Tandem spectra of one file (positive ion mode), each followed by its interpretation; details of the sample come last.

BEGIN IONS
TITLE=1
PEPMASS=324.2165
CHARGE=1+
149.0232 100 C8H5O3+
201.0419 5
201.0547 16
278.1480 13
279.0878 32
END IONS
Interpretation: Ion formula C18H30NO4+; adduct and structure open. Class: Benzene and substituted derivatives. Estimated probability 0.99. Retention 30.9 min.

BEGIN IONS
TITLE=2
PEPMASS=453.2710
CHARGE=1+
70.0657 33 C4H8N+
86.0915 2
197.1225 10
229.1590 100 C16H21O+
283.1434 4
END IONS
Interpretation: Ion C22H37N4O6+, likely [M+H]+ of C22H36N4O6; structure open. Estimated probability 0.93. Retention 15.4 min.

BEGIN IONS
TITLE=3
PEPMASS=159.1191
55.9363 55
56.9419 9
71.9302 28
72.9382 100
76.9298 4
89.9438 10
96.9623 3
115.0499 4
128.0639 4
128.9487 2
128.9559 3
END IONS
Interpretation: No annotation. Retention 16.6 min.

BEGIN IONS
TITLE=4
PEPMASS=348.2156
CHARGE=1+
97.0659 9 C6H9O+
131.0869 9
141.0649 11
143.0874 10
167.0888 9
178.0730 10
183.1175 13 C14H15+
185.1356 14
197.1318 9 C15H17+
213.1295 9
269.1902 100 C19H25O+
295.1758 22
313.1804 15 C20H25O3+
331.1908 23 C20H27O4+
END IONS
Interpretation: Ion formula C20H30NO4+; adduct and structure open. Estimated probability 0.96. Retention 26.3 min.

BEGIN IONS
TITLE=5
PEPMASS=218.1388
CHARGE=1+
55.0535 10 C4H7+
56.9417 3
70.0672 8
72.0844 4
84.0821 24
86.0610 3
95.0560 4
100.9377 3
128.1066 20 C7H14NO+
138.0915 4
156.1017 23 C8H14NO2+
182.1130 12
200.1284 100 C10H18NO3+
218.1381 5 precursor
END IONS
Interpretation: Ion formula C10H20NO4+; adduct and structure open. Estimated probability 1.00. Retention 25.0 min.

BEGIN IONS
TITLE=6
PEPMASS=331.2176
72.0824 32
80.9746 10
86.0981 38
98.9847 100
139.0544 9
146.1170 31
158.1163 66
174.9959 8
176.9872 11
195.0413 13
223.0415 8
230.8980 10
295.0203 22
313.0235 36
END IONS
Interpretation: No annotation. Retention 18.5 min.

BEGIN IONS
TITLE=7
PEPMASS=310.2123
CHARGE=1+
81.0436 7
82.0597 7
83.0606 25 C4H7N2+
84.9620 5
93.0442 13 C5H5N2+
95.0595 16
95.0857 8 C7H11+
110.0719 100 C5H8N3+
149.0224 34
156.0770 92 C6H10N3O2+
250.9269 13
264.2085 44 C15H26N3O+
END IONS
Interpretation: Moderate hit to C10:0 N-Acyl Histidine, CCCCCCCCCC(=O)NC(Cc1c[nH]cn1)C(=O)O; C16H27N3O3 as [M+H]+. The formula is firmer than the structure. The spectrum does not separate it from His-C10:0 (CCCCCCCCCC(=O)NC(Cc1ncc[nH]1)C(=O)O). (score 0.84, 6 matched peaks). Retention 18.9 min.

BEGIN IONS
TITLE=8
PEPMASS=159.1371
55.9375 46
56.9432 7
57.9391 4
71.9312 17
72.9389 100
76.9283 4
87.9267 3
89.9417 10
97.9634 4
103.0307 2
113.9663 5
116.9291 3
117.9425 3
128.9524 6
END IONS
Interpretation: Unknown. Retention 22.0 min.

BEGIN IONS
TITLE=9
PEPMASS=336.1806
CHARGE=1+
55.0545 16 C4H7+
97.1012 3
103.0561 29
120.0787 100
272.1608 5
272.1682 32
272.1765 10
END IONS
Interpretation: Ion formula C18H26NO5+; adduct and structure open. Class: Carboxylic acids and derivatives. Estimated probability 0.99. Retention 18.0 min.

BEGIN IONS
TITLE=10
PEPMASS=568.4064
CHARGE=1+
86.0972 21 C5H12N+
116.0704 6 C5H10NO2+
199.1792 62
227.1743 95
229.1529 16
295.2332 8 C12H31N4O4+
340.2588 100 C18H34N3O3+
342.2401 6 C17H32N3O4+
425.3487 22 C23H45N4O3+
451.9360 3
453.3415 72
568.4132 16 precursor
END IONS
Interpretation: Ion C29H54N5O6+, likely [M+H]+ of C29H53N5O6; structure open. Class: Polypeptides. Estimated probability 0.99. Retention 16.9 min.
Possible structures for C29H53N5O6 [M+H]+ (probability): CCC(C)C(N)C(=O)NC(CC(C)C)C(=O)NC(C(=O)NC(C(=O)N1CCCC1C(=O)O)C(C)CC)C(C)CC (in silico) (0.07) | CCC(C)C(NC(=O)C(CC(C)C)NC(=O)C(N)CC(C)C)C(=O)NC(CC(C)C)C(=O)N1CCCC1C(=O)O (in silico) (0.03) | something else (0.90)

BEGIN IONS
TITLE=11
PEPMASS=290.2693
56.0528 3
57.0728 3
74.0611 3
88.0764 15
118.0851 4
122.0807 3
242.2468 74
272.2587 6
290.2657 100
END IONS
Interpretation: Not annotated. Retention 25.3 min.

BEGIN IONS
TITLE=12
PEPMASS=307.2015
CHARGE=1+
69.0708 8 C5H9+
77.0391 3
82.9898 3
86.0980 40
93.0680 4
103.0548 7 C8H7+
120.0815 100 C8H10N+
135.0811 9 C9H11O+
177.0876 4
184.9494 6
194.1182 86 C11H16NO2+
214.9545 2
233.1600 3
END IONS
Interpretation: Ion C17H27N2O3+, likely [M+H]+ of C17H26N2O3; structure open. Class: Carboxylic acids and derivatives. Estimated probability 0.97. Retention 16.1 min.
Possible structures for C17H26N2O3 [M+H]+ (probability): CCOC(=O)C(Cc1ccccc1)NC(=O)C(N)CC(C)C (0.07) | CCOC(=O)C(Cc1ccccc1)NC(=O)C(N)C(C)CC (in silico) (0.06) | something else (0.87)

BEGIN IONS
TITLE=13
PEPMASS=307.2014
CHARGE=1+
57.0637 3
69.0742 6
82.9929 4
86.0959 33 C5H12N+
93.0775 4
103.0539 19 C8H7+
120.0804 100 C8H10N+
135.0857 6
149.0257 7
160.1337 21 C8H18NO2+
233.1641 4 C14H21N2O+
END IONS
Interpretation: Ion C17H27N2O3+, likely [M+H]+ of C17H26N2O3; structure open. Class: Carboxylic acids and derivatives. Estimated probability 0.97. Retention 16.6 min.
Possible structures for C17H26N2O3 [M+H]+ (probability): CCOC(=O)C(CC(C)C)NC(=O)C(N)Cc1ccccc1 (in silico) (0.20) | something else (0.80)

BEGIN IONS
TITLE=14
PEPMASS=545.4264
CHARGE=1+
86.0970 19 C5H12N+
120.0746 4
160.1334 52 C8H18NO2+
199.1803 8 C11H23N2O+
227.1747 6 C12H23N2O2+
273.2188 100 C14H29N2O3+
373.1883 5
527.2800 4
END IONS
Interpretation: Ion formula C28H57N4O6+; adduct and structure open. Class: Carboxylic acids and derivatives. Estimated probability 0.97. Retention 15.2 min.

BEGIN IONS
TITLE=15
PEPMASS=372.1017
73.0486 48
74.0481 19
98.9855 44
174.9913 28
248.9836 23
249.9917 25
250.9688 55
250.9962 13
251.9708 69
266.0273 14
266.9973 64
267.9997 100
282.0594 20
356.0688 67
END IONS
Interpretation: Unassigned. Retention 25.0 min.

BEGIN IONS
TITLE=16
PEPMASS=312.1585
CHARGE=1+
65.0426 4
91.0544 20 C7H7+
119.0469 14
136.0482 6
151.0753 100 C9H11O2+
192.0046 3
196.9194 5
207.0363 5
208.0332 6
222.0822 5
224.9069 6
252.9031 6
281.1328 9
294.1204 4
END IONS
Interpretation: Ion formula C19H22NO3+; adduct and structure open. Estimated probability 0.97. Retention 19.9 min.

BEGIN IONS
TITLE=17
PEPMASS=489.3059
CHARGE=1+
70.0667 17
86.0988 10
120.0811 12 C8H10N+
183.1488 25 C10H19N2O+
211.1396 13 C6H19N4O4+
217.1313 22
245.1278 27 C14H17N2O2+
245.1847 12
330.2228 2 C24H28N+
342.2233 8 C25H28N+
342.2469 19
358.2160 16 C25H28NO+
471.3060 4
489.3049 100 precursor
END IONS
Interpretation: Ion C26H41N4O5+, likely [M+H]+ of C26H40N4O5; structure open. Class: Polypeptides. Estimated probability 0.91. Retention 16.1 min.

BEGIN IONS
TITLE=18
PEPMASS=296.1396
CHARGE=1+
125.0720 15 C6H9N2O+
127.0550 13 C10H7+
128.0459 9 C4H6N3O2+
143.0704 33
144.0760 60 C5H10N3O2+
144.0844 26
154.0656 100 C11H8N+
155.0604 16 C10H7N2+
156.0802 26 C11H10N+
171.0934 60
182.0595 70 C12H8NO+
184.0639 13
199.0913 22
296.1381 30 precursor
END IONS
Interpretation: Ion C17H18N3O2+, likely [M+H]+ of C17H17N3O2; structure open. Estimated probability 0.93. Retention 16.3 min.
Possible structures for C17H17N3O2 [M+H]+ (probability): O=C1C2Cc3c([nH]c4ccccc34)CN2C(=O)C2CCCN12 (0.48) | Cc1[nH]c2ccccc2c1C=C1NC(=O)C2CCCN2C1=O (0.05) | O=C1C2Cc3c([nH]c4ccccc34)CN2C(=O)CN1C1CC1 (0.04) | something else (0.43)

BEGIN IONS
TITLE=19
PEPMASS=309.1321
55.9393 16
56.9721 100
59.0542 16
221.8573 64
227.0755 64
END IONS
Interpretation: Unassigned. Retention 28.8 min.

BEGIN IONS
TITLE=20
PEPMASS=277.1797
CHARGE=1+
57.0746 8
84.9608 7
127.8663 16
149.0231 10 C8H5O3+
156.8935 8
159.1108 9
172.8515 9
179.1057 18
217.1446 6
217.8621 11
219.1437 7
235.1695 100 C15H23O2+
235.8547 9
277.1771 46 precursor
END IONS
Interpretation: Ion formula C17H25O3+; adduct and structure open. Estimated probability 0.97. Retention 24.5 min.

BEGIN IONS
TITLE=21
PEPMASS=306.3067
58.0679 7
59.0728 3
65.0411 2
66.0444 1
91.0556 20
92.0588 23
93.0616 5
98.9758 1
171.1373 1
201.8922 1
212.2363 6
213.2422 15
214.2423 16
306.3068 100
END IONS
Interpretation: No annotation. Retention 29.5 min.

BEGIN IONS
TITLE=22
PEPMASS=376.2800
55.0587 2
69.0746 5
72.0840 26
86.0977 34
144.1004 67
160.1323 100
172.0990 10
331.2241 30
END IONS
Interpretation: No confident match or formula. Retention 18.7 min.

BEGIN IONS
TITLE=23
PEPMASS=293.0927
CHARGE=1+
91.0551 12 C7H7+
149.0225 7
177.0571 6
191.0741 18 C14H9N+•
192.0774 22
204.0668 9 C11H10NO3+
217.0717 8
218.0844 17 C15H10N2+•
219.0906 51
220.0708 11
229.0719 6
232.0699 6
247.0858 100 C16H11N2O+
275.0800 24
END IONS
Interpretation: Ion C17H13N2O3+, likely [M+H]+ of C17H12N2O3; structure open. Estimated probability 0.91. Retention 20.0 min.
Possible structures for C17H12N2O3 [M+H]+ (probability): O=C(O)Cc1c2ccccc2n2c1[nH]c(=O)c1ccccc12 (0.34) | Cc1ccc(-c2nc(C(=O)O)cc3c2[nH]c2ccccc23)o1 (in silico) (0.03) | something else (0.63)

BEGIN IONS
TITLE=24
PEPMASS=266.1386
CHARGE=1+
77.0401 6
91.0539 3
93.0698 4 C7H9+
103.0552 19 C8H7+
119.0754 3
120.0804 100 C8H10N+
192.1009 17
194.1135 4
END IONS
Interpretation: Ion formula C14H20NO4+; adduct and structure open. Estimated probability 0.95. Retention 17.4 min.

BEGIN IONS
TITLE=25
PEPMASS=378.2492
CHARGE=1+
57.0721 3
68.9996 10
100.1127 4
111.0060 27
129.0166 66
139.0035 10
157.0111 10
185.0808 100 C9H13O4+
259.1565 17 C16H21NO2+•
361.2192 5
END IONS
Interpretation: C18H32O7, seen as [M+NH4]+. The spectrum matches Tributyl citrate, CCCCOC(=O)CC(O)(CC(=O)OCCCC)C(=O)OCCCC (MSI level 2). No standard was run, so an isomer is possible. Compound class: Organic acids and derivatives / Carboxylic acids and derivatives. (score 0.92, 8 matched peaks). Retention 31.1 min.

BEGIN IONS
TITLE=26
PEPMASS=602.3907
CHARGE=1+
70.0689 10
199.1697 6 C12H23O2+
199.1843 13
227.1788 28 C17H23+
263.1398 100 C14H19N2O3+
263.1692 3
END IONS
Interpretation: Ion formula C32H52N5O6+; adduct and structure open. Class: Polypeptides. Estimated probability 0.94. Retention 18.4 min.

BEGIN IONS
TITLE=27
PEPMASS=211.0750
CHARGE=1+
77.0396 23 C6H5+
81.0352 48
103.0548 15 C8H7+
115.0529 27
127.0546 25 C10H7+
128.0626 41 C10H8+•
129.0704 20 C10H9+
151.0545 13 C12H7+
152.0609 46
153.0707 75 C12H9+
154.0783 30 C12H10+•
155.0842 38
165.0702 42 C13H9+
183.0800 100 C13H11O+
END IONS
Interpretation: Ion formula C14H11O2+; adduct and structure open. Estimated probability 1.00. Retention 17.2 min.

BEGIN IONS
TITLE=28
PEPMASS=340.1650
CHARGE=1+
127.0550 5 C10H7+
153.0582 3
154.0644 25 C11H8N+
179.0576 3
180.0652 3
181.0763 100 C12H9N2+
199.0854 5
209.0703 36 C13H9N2O+
227.0781 4
294.1528 4
340.1700 20 precursor
END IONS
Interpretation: Ion C19H22N3O3+, likely [M+H]+ of C19H21N3O3; structure open. Estimated probability 0.99. Retention 21.2 min.
Possible structures for C19H21N3O3 [M+H]+ (probability): Cc1nc(C(=O)NC(CC(C)C)C(=O)O)cc2c1[nH]c1ccccc12 (0.07) | CCC(C)C(NC(=O)c1cc2c([nH]c3ccccc32)c(C)n1)C(=O)O (0.07) | something else (0.86)

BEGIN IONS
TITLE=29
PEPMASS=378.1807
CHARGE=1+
91.0546 14 C7H7+
130.0670 6
143.0725 31 C10H9N+•
144.0822 9
156.0804 6 C11H10N+
158.0961 100 C11H12N+
167.0746 11
168.0801 30 C12H10N+
170.0958 13 C12H12N+
175.0863 16 C10H11N2O+
184.0746 6
185.1085 17 C12H13N2+
196.0729 10 C8H10N3O3+
361.1478 8
END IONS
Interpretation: Ion C22H24N3O3+, likely [M+H]+ of C22H23N3O3; structure open. Class: Carboxylic acids and derivatives. Estimated probability 0.96. Retention 15.7 min.
Possible structures for C22H23N3O3 [M+H]+ (probability): CC1NC(C(=O)NC(Cc2ccccc2)C(=O)O)Cc2c1[nH]c1ccccc21 (in silico) (0.18) | something else (0.82)

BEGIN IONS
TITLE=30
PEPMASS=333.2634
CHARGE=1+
55.0555 17
55.9366 6
67.0594 20
81.0702 33 C6H9+
83.0887 18
95.0852 58 C7H11+
133.1032 18
135.1208 13
161.1349 15
173.1363 5
187.1505 16
273.8596 6
279.2091 13
279.2325 100 C18H31O2+
END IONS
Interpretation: Ion C18H37O5+, likely [M+H]+ of C18H36O5; structure open. Class: Fatty Acyls. Estimated probability 0.91. Retention 19.8 min.
Possible structures for C18H36O5 [M+H]+ (probability): Isophloionolic acid, O=C(O)CCCCCCCC(O)C(O)CCCCCCCCO (0.15) | 9,10,12-trihydroxyoctadecanoic acid, CCCCCCC(O)CC(O)C(O)CCCCCCCC(=O)O (0.06) | 7,10,12-trihydroxyoctadecanoic acid, CCCCCCC(O)CC(O)CCC(O)CCCCCC(=O)O (0.06) | 5,8,12-trihydroxyoctadecanoic acid, CCCCCCC(O)CCCC(O)CCC(O)CCCC(=O)O (0.05) | 10,13,16-trihydroxyoctadecanoic acid, CCC(O)CCC(O)CCC(O)CCCCCCCCC(=O)O (0.04) | something else (0.64)

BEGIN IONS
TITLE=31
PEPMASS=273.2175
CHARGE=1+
69.0706 4 C5H9+
86.0971 100 C5H12N+
160.1343 50 C8H18NO2+
199.1762 7
END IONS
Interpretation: Ion C14H29N2O3+, likely [M+H]+ of C14H28N2O3; structure open. Class: Carboxylic acids and derivatives. Estimated probability 0.99. Retention 15.6 min.

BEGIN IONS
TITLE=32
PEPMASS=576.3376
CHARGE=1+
70.0669 8
86.0994 3
173.1345 5
258.0816 6
263.1391 100 C14H19N2O3+
376.2215 5
376.2457 10 C17H34N3O6+
535.0937 5
END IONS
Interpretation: Ion C29H46N5O7+, likely [M+H]+ of C29H45N5O7; structure open. Class: Polypeptides. Estimated probability 0.93. Retention 16.7 min.

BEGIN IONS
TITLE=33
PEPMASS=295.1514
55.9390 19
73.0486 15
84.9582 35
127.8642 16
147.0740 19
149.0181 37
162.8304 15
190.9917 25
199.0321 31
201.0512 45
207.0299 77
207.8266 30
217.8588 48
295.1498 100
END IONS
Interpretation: No confident match or formula. Retention 21.3 min.

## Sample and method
Source given for the study: vinegar
Instrument: Agilent 5977B,  TripleTOF5600
Material: commercial vinegar
Study: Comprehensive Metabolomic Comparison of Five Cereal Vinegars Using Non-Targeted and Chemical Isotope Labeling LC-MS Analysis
Tags: GC-MS, LC-MS
Accession: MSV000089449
